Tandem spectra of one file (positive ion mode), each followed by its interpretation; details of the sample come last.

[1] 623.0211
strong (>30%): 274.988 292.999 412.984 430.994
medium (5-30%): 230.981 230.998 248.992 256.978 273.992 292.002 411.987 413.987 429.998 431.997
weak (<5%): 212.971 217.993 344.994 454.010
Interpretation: No annotation. It comes off at 109 s.

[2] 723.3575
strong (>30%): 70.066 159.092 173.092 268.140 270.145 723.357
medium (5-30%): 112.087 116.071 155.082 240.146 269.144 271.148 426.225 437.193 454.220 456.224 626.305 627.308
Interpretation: C34H47N10O8+; most likely C34H46N10O8 as [M+H]+. No structure assigned. Class: Polypeptides. Confidence 0.99. It comes off at 704 s.
Peaks:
- 723.357 precursor
- 626.305 C29H40N9O7+ loss of C5H7NO
- 456.224 C23H30N5O5+
- 270.145 C12H20N3O4+
- 173.092 C7H13N2O3+
- 159.092 C10H11N2+
- 155.082 C7H11N2O2+
- 116.071 C5H10NO2+
- 112.087 C5H10N3+
- 70.066 C4H8N+
Possible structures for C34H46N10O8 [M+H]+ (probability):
- N=C(N)NCCCC(NC(=O)C1CCC(=O)N1)C(=O)NC(Cc1c[nH]c2ccccc12)C(=O)N1CCCC1C(=O)NCC(=O)N1CCCC1C(=O)O (in silico), p=0.20
- not listed, p=0.80

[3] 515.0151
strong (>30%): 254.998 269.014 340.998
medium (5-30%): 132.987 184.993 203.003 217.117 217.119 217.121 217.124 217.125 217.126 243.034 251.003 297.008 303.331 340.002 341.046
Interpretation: Unknown. It comes off at 155 s.

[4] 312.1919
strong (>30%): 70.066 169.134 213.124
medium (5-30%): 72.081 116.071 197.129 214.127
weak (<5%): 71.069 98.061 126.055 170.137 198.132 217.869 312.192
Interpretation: Neutral formula C15H25N3O4 ([M+H]+); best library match Val-pro-pro, SMILES CC(C)C(N)C(=O)N1CCCC1C(=O)N1CCCC1C(=O)O. Belongs to Organic Polymers / Polypeptides. It comes off at 163 s.
Peaks:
- 312.192 precursor
- 213.124 C10H17N2O3+ (piece *N1CCCC1C(=O)N1CCCC1C(=O)O)
- 197.129 C10H17N2O2+ (piece *C(=O)C1CCCN1C(=O)C(N)C(C)C)
- 169.134 C9H17N2O+ (piece *C1CCCN1C(=O)C(N)C(C)C)
- 116.071 C5H10NO2+ (piece *N1CCCC1C(=O)O)
- 72.081 C4H10N+ valine immonium
- 70.066 C4H8N+ pyrrolinium (proline/pyrrolidine immonium)

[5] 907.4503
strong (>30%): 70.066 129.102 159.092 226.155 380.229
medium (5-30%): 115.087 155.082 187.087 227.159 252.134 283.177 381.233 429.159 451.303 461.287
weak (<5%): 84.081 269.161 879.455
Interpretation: C44H63N10O9S+; most likely C44H62N10O9S as [M+H]+. No structure assigned. Class: Carboxylic acids and derivatives. Confidence 0.97. It comes off at 883 s.
Peaks:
- 879.455 C43H63N10O8S+ loss of CO
- 252.134 C12H18N3O3+
- 226.155 C11H20N3O2+
- 187.087 C11H11N2O+
- 159.092 C10H11N2+
- 155.082 C7H11N2O2+
- 129.102 C6H13N2O+
- 115.087 C5H11N2O+
- 70.066 C4H8N+

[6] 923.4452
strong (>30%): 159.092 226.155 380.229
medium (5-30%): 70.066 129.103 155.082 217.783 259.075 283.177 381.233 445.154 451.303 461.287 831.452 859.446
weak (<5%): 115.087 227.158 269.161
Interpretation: C44H63N10O10S+; most likely C44H62N10O10S as [M+H]+. No structure assigned. Class: Carboxylic acids and derivatives. Confidence 0.93. It comes off at 884 s.
Peaks:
- 859.446 C43H59N10O9+ loss of CH4OS
- 831.452 C42H59N10O8+ loss of C2H4O2S
- 226.155 C11H20N3O2+
- 159.092 C10H11N2+
- 155.082 C7H11N2O2+
- 129.103 C6H13N2O+
- 115.087 C5H11N2O+
- 70.066 C4H8N+

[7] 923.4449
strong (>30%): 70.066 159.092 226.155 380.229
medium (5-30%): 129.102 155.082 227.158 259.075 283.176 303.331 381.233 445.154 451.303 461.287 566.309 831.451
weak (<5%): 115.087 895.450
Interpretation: C44H63N10O10S+; most likely C44H62N10O10S as [M+H]+. No structure assigned. Class: Carboxylic acids and derivatives. Confidence 0.93. It comes off at 793 s.
Peaks:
- 895.450 C43H63N10O9S+ loss of CO
- 831.451 C42H59N10O8+ loss of C2H4O2S
- 226.155 C11H20N3O2+
- 159.092 C10H11N2+
- 155.082 C7H11N2O2+
- 129.102 C6H13N2O+
- 115.087 C5H11N2O+
- 70.066 C4H8N+

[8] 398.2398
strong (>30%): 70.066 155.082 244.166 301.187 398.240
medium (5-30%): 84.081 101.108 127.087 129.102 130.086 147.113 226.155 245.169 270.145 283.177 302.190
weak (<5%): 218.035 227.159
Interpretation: C18H32N5O5+; most likely C18H31N5O5 as [M+H]+. No structure assigned. Class: Polypeptides. Confidence 1.00. It comes off at 457 s.
Peaks:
- 398.240 precursor
- 301.187 C13H25N4O4+ loss of C5H7NO
- 283.177 C13H23N4O3+
- 270.145 C12H20N3O4+
- 244.166 C11H22N3O3+
- 226.155 C11H20N3O2+
- 155.082 C7H11N2O2+
- 147.113 C6H15N2O2+
- 130.086 C6H12NO2+
- 129.102 C6H13N2O+
- 127.087 C6H11N2O+
- 101.108 C5H13N2+
- 84.081 C5H10N+
- 70.066 C4H8N+
Possible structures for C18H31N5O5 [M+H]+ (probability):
- NCCCCC(NC(=O)C1CCCN1C(=O)CNC(=O)C1CCCN1)C(=O)O (in silico), p=0.17
- not listed, p=0.83

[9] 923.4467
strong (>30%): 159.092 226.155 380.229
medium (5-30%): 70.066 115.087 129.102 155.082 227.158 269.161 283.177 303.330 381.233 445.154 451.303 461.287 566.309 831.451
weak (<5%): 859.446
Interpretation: C44H63N10O10S+; most likely C44H62N10O10S as [M+H]+. No structure assigned. Class: Carboxylic acids and derivatives. Confidence 0.93. It comes off at 865 s.
Peaks:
- 859.446 C43H59N10O9+ loss of CH4OS
- 831.451 C42H59N10O8+ loss of C2H4O2S
- 226.155 C11H20N3O2+
- 159.092 C10H11N2+
- 155.082 C7H11N2O2+
- 129.102 C6H13N2O+
- 115.087 C5H11N2O+
- 70.066 C4H8N+

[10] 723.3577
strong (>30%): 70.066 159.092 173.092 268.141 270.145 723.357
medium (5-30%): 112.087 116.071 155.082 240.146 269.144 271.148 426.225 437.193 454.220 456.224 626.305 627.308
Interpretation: C34H47N10O8+; most likely C34H46N10O8 as [M+H]+. No structure assigned. Class: Polypeptides. Confidence 0.99. It comes off at 671 s.
Peaks:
- 723.357 precursor
- 626.305 C29H40N9O7+ loss of C5H7NO
- 456.224 C23H30N5O5+
- 270.145 C12H20N3O4+
- 173.092 C7H13N2O3+
- 159.092 C10H11N2+
- 155.082 C7H11N2O2+
- 116.071 C5H10NO2+
- 112.087 C5H10N3+
- 70.066 C4H8N+
Possible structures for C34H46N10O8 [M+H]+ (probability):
- N=C(N)NCCCC(NC(=O)C1CCC(=O)N1)C(=O)NC(Cc1c[nH]c2ccccc12)C(=O)N1CCCC1C(=O)NCC(=O)N1CCCC1C(=O)O (in silico), p=0.20
- not listed, p=0.80

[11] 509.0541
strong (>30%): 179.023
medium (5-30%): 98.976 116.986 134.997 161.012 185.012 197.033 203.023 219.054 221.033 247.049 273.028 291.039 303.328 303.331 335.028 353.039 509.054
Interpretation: Unassigned. It comes off at 144 s.

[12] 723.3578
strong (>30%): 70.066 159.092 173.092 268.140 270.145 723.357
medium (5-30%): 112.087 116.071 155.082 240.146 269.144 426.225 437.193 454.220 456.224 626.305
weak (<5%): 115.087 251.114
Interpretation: C34H47N10O8+; most likely C34H46N10O8 as [M+H]+. No structure assigned. Class: Polypeptides. Confidence 0.99. It comes off at 674 s.
Peaks:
- 723.357 precursor
- 626.305 C29H40N9O7+ loss of C5H7NO
- 456.224 C23H30N5O5+
- 270.145 C12H20N3O4+
- 173.092 C7H13N2O3+
- 159.092 C10H11N2+
- 155.082 C7H11N2O2+
- 116.071 C5H10NO2+
- 115.087 C5H11N2O+
- 112.087 C5H10N3+
- 70.066 C4H8N+
Possible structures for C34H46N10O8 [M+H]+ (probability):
- N=C(N)NCCCC(NC(=O)C1CCC(=O)N1)C(=O)NC(Cc1c[nH]c2ccccc12)C(=O)N1CCCC1C(=O)NCC(=O)N1CCCC1C(=O)O (in silico), p=0.20
- not listed, p=0.80

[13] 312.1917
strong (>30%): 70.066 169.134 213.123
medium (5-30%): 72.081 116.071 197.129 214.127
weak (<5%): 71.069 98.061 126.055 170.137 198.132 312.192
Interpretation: C15H25N3O4, seen as [M+H]+. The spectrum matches Val-pro-pro, CC(C)C(N)C(=O)N1CCCC1C(=O)N1CCCC1C(=O)O (MSI level 2). (Organic Polymers > Polypeptides). It comes off at 132 s.
Peaks:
- 312.192 precursor
- 213.123 C10H17N2O3+ (piece *N1CCCC1C(=O)N1CCCC1C(=O)O)
- 197.129 C10H17N2O2+ (piece *C(=O)C1CCCN1C(=O)C(N)C(C)C)
- 169.134 C9H17N2O+ (piece *C1CCCN1C(=O)C(N)C(C)C)
- 116.071 C5H10NO2+ (piece *N1CCCC1C(=O)O)
- 72.081 C4H10N+ valine immonium
- 70.066 C4H8N+ pyrrolinium (proline/pyrrolidine immonium)

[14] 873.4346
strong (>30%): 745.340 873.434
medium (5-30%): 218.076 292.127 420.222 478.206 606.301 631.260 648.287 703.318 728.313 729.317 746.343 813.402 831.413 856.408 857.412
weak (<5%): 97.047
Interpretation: C40H58N12NaO9+; most likely C40H58N12O9 as [M+Na]+. No structure assigned. Class: Polypeptides. This ion alone may not settle the call. Confidence 0.91. It comes off at 545 s.
Peaks:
- 873.434 precursor
- 856.408 C40H55N11NaO9+ loss of NH3
- 831.413 C39H56N10NaO9+ loss of CH2N2
- 813.402 C39H54N10NaO8+ loss of CH4N2O
- 745.340 C34H46N10NaO8+
- 728.313 C34H43N9NaO8+

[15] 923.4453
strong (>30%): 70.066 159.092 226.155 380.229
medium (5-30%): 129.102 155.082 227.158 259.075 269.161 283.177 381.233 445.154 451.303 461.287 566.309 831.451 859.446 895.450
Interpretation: C44H63N10O10S+; most likely C44H62N10O10S as [M+H]+. No structure assigned. Class: Carboxylic acids and derivatives. Confidence 0.93. It comes off at 780 s.
Peaks:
- 895.450 C43H63N10O9S+ loss of CO
- 859.446 C43H59N10O9+ loss of CH4OS
- 831.451 C42H59N10O8+ loss of C2H4O2S
- 226.155 C11H20N3O2+
- 159.092 C10H11N2+
- 155.082 C7H11N2O2+
- 129.102 C6H13N2O+
- 70.066 C4H8N+

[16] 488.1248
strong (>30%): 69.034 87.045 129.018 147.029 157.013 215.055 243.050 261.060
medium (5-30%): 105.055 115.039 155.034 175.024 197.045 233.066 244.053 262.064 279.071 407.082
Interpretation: The ion is C16H26NO16+. Class: Carboxylic acids and derivatives. Confidence 0.99. It comes off at 138 s.
Peaks:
- 407.082 C15H19O13+ loss of CH7NO3
- 279.071 C10H15O9+
- 261.060 C10H13O8+
- 243.050 C10H11O7+
- 233.066 C9H13O7+
- 215.055 C9H11O6+
- 197.045 C9H9O5+
- 175.024 C6H7O6+
- 157.013 C6H5O5+
- 155.034 C7H7O4+
- 147.029 C5H7O5+
- 129.018 C5H5O4+
- 115.039 C5H7O3+
- 105.055 C4H9O3+
- 87.045 C4H7O2+
- 69.034 C4H5O+

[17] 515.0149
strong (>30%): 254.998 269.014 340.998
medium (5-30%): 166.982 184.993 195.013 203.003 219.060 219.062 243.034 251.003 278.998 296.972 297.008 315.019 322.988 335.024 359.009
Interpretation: No annotation. It comes off at 124 s.

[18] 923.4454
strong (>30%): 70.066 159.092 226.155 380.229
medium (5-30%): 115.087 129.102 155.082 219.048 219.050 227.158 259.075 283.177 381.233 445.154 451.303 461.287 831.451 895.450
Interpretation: C44H63N10O10S+; most likely C44H62N10O10S as [M+H]+. No structure assigned. Class: Carboxylic acids and derivatives. Confidence 0.92. It comes off at 747 s.
Peaks:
- 895.450 C43H63N10O9S+ loss of CO
- 831.451 C42H59N10O8+ loss of C2H4O2S
- 226.155 C11H20N3O2+
- 159.092 C10H11N2+
- 155.082 C7H11N2O2+
- 129.102 C6H13N2O+
- 115.087 C5H11N2O+
- 70.066 C4H8N+

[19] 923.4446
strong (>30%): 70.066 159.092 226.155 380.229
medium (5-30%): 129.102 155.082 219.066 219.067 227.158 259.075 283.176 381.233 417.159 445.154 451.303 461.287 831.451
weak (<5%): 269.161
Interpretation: C44H63N10O10S+; most likely C44H62N10O10S as [M+H]+. No structure assigned. Class: Carboxylic acids and derivatives. Confidence 0.93. It comes off at 852 s.
Peaks:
- 831.451 C42H59N10O8+ loss of C2H4O2S
- 226.155 C11H20N3O2+
- 159.092 C10H11N2+
- 155.082 C7H11N2O2+
- 129.102 C6H13N2O+
- 70.066 C4H8N+

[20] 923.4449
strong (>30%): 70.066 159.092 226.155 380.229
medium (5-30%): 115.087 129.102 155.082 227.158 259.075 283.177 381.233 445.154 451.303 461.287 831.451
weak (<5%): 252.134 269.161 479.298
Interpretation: C44H63N10O10S+; most likely C44H62N10O10S as [M+H]+. No structure assigned. Class: Carboxylic acids and derivatives. Confidence 0.93. It comes off at 901 s.
Peaks:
- 831.451 C42H59N10O8+ loss of C2H4O2S
- 252.134 C12H18N3O3+
- 226.155 C11H20N3O2+
- 159.092 C10H11N2+
- 155.082 C7H11N2O2+
- 129.102 C6H13N2O+
- 115.087 C5H11N2O+
- 70.066 C4H8N+

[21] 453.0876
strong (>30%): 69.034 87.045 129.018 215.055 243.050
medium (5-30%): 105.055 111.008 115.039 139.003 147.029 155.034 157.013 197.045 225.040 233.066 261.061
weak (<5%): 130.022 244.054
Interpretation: Tentative composition C16H21O15+. Confidence 0.81. It comes off at 131 s.
Peaks:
- 261.061 C10H13O8+
- 243.050 C10H11O7+
- 233.066 C9H13O7+
- 225.040 C10H9O6+
- 215.055 C9H11O6+
- 197.045 C9H9O5+
- 157.013 C6H5O5+
- 155.034 C7H7O4+
- 147.029 C5H7O5+
- 129.018 C5H5O4+
- 115.039 C5H7O3+
- 111.008 C5H3O3+
- 105.055 C4H9O3+
- 87.045 C4H7O2+
- 69.034 C4H5O+

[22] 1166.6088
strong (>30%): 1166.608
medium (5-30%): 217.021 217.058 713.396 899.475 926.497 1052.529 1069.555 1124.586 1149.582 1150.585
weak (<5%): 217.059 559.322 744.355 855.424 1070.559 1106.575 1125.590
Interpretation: Unassigned. It comes off at 836 s.

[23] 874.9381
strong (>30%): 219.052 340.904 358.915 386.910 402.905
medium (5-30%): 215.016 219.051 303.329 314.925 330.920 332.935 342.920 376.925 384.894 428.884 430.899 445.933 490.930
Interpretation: Not annotated. It comes off at 117 s.

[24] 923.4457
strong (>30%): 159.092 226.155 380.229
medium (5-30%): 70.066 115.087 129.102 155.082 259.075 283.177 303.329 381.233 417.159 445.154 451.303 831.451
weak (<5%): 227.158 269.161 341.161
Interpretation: C44H63N10O10S+; most likely C44H62N10O10S as [M+H]+. No structure assigned. Class: Carboxylic acids and derivatives. Confidence 0.93. It comes off at 916 s.
Peaks:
- 831.451 C42H59N10O8+ loss of C2H4O2S
- 226.155 C11H20N3O2+
- 159.092 C10H11N2+
- 155.082 C7H11N2O2+
- 129.102 C6H13N2O+
- 115.087 C5H11N2O+
- 70.066 C4H8N+

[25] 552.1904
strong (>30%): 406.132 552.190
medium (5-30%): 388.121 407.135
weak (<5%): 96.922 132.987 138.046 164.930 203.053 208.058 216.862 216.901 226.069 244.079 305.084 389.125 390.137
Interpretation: Glycan H-Trisaccharide, C20H35NO15, [M+Na]+, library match (level 2). SMILES O1C(C)C(O)C(O)C(O)C1OC1C(OC2C(CO)OC(O)C(NC(C)=O)C2O)OC(CO)C(O)C1O Could also be Glycan Le-X Trisaccharide (CC(=O)NC1C(O)OC(CO)C(OC2OC(CO)C(O)C(O)C2O)C1OC1OC(C)C(O)C(O)C1O). (Organic oxygen compounds > Organooxygen compounds). It comes off at 85 s.
Peaks:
- 552.190 precursor
- 406.132 C14H25NNaO11+
- 388.121 C14H23NNaO10+
- 305.084 C10H18NaO9+
- 244.079 C8H15NNaO6+
- 226.069 C8H13NNaO5+
- 208.058 C8H11NNaO4+
- 203.053 C6H12NaO6+

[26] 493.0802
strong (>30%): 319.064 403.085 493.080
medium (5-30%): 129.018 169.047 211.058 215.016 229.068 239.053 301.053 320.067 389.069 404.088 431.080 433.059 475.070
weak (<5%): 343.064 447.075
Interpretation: C16H22NaO16+; most likely C16H22O16 as [M+Na]+. No structure assigned. Class: Carboxylic acids and derivatives. Confidence 0.99. It comes off at 132 s.
Peaks:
- 493.080 precursor
- 475.070 C16H20NaO15+ loss of H2O
- 447.075 C15H20NaO14+ loss of CH2O2
- 433.059 C14H18NaO14+ loss of C2H4O2
- 431.080 C15H20NaO13+ loss of CH2O3
- 403.085 C14H20NaO12+ loss of C2H2O4
- 389.069 C13H18NaO12+
- 343.064 C12H16NaO10+
- 319.064 C10H16NaO10+
- 301.053 C10H14NaO9+
- 239.053 C9H12NaO6+
- 229.068 C8H14NaO6+
- 215.016 C6H8NaO7+
- 211.058 C8H12NaO5+
- 169.047 C6H10NaO4+
- 129.018 C5H5O4+
Possible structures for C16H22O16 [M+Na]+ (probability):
- O=C(O)CC(O)(CC(=O)OCC(O)C(O)COC(=O)CC(O)(CC(=O)O)C(=O)O)C(=O)O (in silico), p=0.18
- O=C(O)CC(O)(CC(=O)OCC(O)C(CO)OC(=O)CC(O)(CC(=O)O)C(=O)O)C(=O)O (in silico), p=0.03
- not listed, p=0.79

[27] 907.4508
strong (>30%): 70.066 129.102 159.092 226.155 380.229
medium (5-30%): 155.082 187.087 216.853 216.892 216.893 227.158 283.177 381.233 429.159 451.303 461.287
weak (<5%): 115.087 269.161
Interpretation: C44H63N10O9S+; most likely C44H62N10O9S as [M+H]+. No structure assigned. Class: Carboxylic acids and derivatives. Confidence 0.97. It comes off at 917 s.
Peaks:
- 226.155 C11H20N3O2+
- 187.087 C11H11N2O+
- 159.092 C10H11N2+
- 155.082 C7H11N2O2+
- 129.102 C6H13N2O+
- 115.087 C5H11N2O+
- 70.066 C4H8N+

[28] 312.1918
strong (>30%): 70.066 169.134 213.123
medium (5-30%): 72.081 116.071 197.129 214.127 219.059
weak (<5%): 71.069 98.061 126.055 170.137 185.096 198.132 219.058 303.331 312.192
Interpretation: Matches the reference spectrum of Val-pro-pro. Formula C15H25N3O4, ion [M+H]+, structure CC(C)C(N)C(=O)N1CCCC1C(=O)N1CCCC1C(=O)O. Class: Organic Polymers > Polypeptides. It comes off at 255 s.
Peaks:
- 312.192 precursor
- 213.123 C10H17N2O3+ (piece *N1CCCC1C(=O)N1CCCC1C(=O)O)
- 197.129 C10H17N2O2+ (piece *C(=O)C1CCCN1C(=O)C(N)C(C)C)
- 169.134 C9H17N2O+ (piece *C1CCCN1C(=O)C(N)C(C)C)
- 116.071 C5H10NO2+ (piece *N1CCCC1C(=O)O)
- 72.081 C4H10N+ valine immonium
- 70.066 C4H8N+ pyrrolinium (proline/pyrrolidine immonium)

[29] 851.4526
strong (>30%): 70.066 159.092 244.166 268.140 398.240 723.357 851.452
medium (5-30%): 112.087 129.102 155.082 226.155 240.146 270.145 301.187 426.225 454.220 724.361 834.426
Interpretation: C40H59N12O9+; most likely C40H58N12O9 as [M+H]+. No structure assigned. Class: Polypeptides. Confidence 0.98. It comes off at 544 s.
Peaks:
- 851.452 precursor
- 834.426 C40H56N11O9+ loss of NH3
- 723.357 C34H47N10O8+
- 301.187 C13H25N4O4+
- 244.166 C11H22N3O3+
- 226.155 C11H20N3O2+
- 159.092 C10H11N2+
- 155.082 C7H11N2O2+
- 129.102 C6H13N2O+
- 112.087 C5H10N3+
- 70.066 C4H8N+
Possible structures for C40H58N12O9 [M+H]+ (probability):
- N=C(N)NCCCC(NC(=O)C1CCC(=O)N1)C(=O)NC(Cc1c[nH]c2ccccc12)C(=O)N1CCCC1C(=O)NCC(=O)N1CCCC1C(=O)NC(CCCCN)C(=O)O (in silico), p=0.16
- not listed, p=0.84

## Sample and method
Species: Vipera
MS platform: Q Exactive HF
Preparation in this study: Venom samples analysed native or reduced with TCEP; top-down LC-MS/MS on Q Exactive HF.
Sample: material: venom; treatment: native (not reduced)
Title: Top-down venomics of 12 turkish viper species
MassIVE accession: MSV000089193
